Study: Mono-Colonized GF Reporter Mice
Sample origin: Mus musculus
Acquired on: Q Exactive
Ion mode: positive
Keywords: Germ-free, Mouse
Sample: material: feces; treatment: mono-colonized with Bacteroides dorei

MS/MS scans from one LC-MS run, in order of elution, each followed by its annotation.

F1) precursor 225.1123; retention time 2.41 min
{"peaks": [[225.1120, 0.14, "C12H17O4+ (precursor)"], [207.1019, 0.15, "C12H15O3+"], [189.0914, 0.10, "C12H13O2+"], [183.1020, 0.09, "C10H15O3+"], [179.1070, 0.32, "C11H15O2+"], [169.0863, 0.42, "C9H13O3+"], [167.0706, 0.44, "C9H11O3+"], [165.0913, 0.59, "C10H13O2+"], [163.1117, 0.10, "C11H15O+"], [161.0961, 0.15, "C11H13O+"], [151.0754, 0.15, "C9H11O2+"], [149.0964, 0.18, "C10H13O+"], [147.0808, 0.24, "C10H11O+"], [139.0756, 0.11, "C8H11O2+"], [137.0966, 0.35], [133.1015, 0.12, "C10H13+"], [125.0601, 0.35, "C7H9O2+"], [123.0807, 1.00], [121.1015, 0.39], [121.0651, 0.12, "C8H9O+"], [119.0859, 0.28, "C9H11+"], [113.0599, 0.18, "C6H9O2+"], [111.0807, 0.10, "C7H11O+"], [111.0443, 0.28, "C6H7O2+"], [109.1014, 0.10, "C8H13+"], [109.0650, 0.59, "C7H9O+"], [107.0858, 0.14, "C8H11+"], [105.0700, 0.10, "C8H9+"], [100.1121, 0.16], [99.0441, 0.13, "C5H7O2+"], [97.0650, 0.23, "C6H9O+"], [95.0856, 0.20, "C7H11+"], [95.0492, 0.11, "C6H7O+"], [93.0700, 0.17, "C7H9+"], [81.0701, 0.13, "C6H9+"], [79.0545, 0.10, "C6H7+"]]}
-> The ion is C12H17O4+. Estimated probability 1.00.

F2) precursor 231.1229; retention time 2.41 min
{"peaks": [[213.1128, 0.21, "C11H17O4+"], [197.1179, 0.45], [195.1022, 0.47, "C11H15O3+"], [179.1071, 0.30], [177.0914, 0.43, "C11H13O2+"], [171.0654, 0.36, "C8H11O4+"], [155.1070, 0.28, "C9H15O2+"], [155.0705, 0.51, "C8H11O3+"], [153.0911, 0.24, "C9H13O2+"], [151.1122, 0.22, "C10H15O+"], [149.0964, 0.54, "C10H13O+"], [139.0761, 0.21, "C8H11O2+"], [137.0966, 0.26], [129.0914, 0.31, "C7H13O2+"], [128.0711, 0.26], [123.0807, 0.74], [121.1016, 0.27], [115.0756, 0.26, "C6H11O2+"], [113.0599, 0.70, "C6H9O2+"], [111.0807, 0.55, "C7H11O+"], [111.0443, 1.00, "C6H7O2+"], [109.1014, 0.28, "C8H13+"], [109.0651, 0.25, "C7H9O+"], [107.0857, 0.24, "C8H11+"], [103.0393, 0.21, "C4H7O3+"], [101.0599, 0.50, "C5H9O2+"], [99.0441, 0.49, "C5H7O2+"], [97.0650, 0.98, "C6H9O+"], [95.0856, 0.29, "C7H11+"], [95.0493, 0.39, "C6H7O+"], [93.0700, 0.30, "C7H9+"], [85.0285, 0.21, "C4H5O2+"], [83.0858, 0.19, "C6H11+"], [71.0495, 0.39, "C4H7O+"], [59.0497, 0.52, "C3H7O+"], [57.0340, 0.27, "C3H5O+"]]}
-> Formula only (level 4): C11H18O5, [M+H]+.

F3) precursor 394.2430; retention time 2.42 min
{"peaks": [[218.1180, 0.21], [199.0973, 0.17, "C10H15O4+"], [185.0817, 0.09, "C9H13O4+"], [169.0861, 0.39, "C9H13O3+"], [165.0913, 0.11, "C10H13O2+"], [155.1069, 0.41, "C9H15O2+"], [153.0912, 0.13, "C9H13O2+"], [141.0914, 0.19, "C8H13O2+"], [139.0761, 0.14, "C8H11O2+"], [137.0966, 0.51], [136.0762, 0.12], [125.0601, 0.14, "C7H9O2+"], [124.0844, 0.09], [123.0807, 1.00], [121.1016, 0.18], [120.0811, 0.49], [116.0709, 0.09], [115.0756, 0.45, "C6H11O2+"], [113.0963, 0.15, "C7H13O+"], [113.0598, 0.12, "C6H9O2+"], [111.0809, 0.10, "C7H11O+"], [111.0444, 0.10, "C6H7O2+"], [109.1014, 0.17, "C8H13+"], [109.0650, 0.54, "C7H9O+"], [101.0599, 0.81, "C5H9O2+"], [99.0442, 0.25, "C5H7O2+"], [97.0649, 0.69, "C6H9O+"], [95.0856, 0.40, "C7H11+"], [95.0493, 0.13, "C6H7O+"], [86.0966, 0.17], [84.0809, 0.11], [81.0701, 0.16, "C6H9+"], [74.0967, 0.12], [73.0651, 0.74, "C4H9O+"], [72.0811, 0.11], [59.0497, 0.14, "C3H7O+"]]}
-> The ion is C18H36NO8+. Estimated probability 0.99.
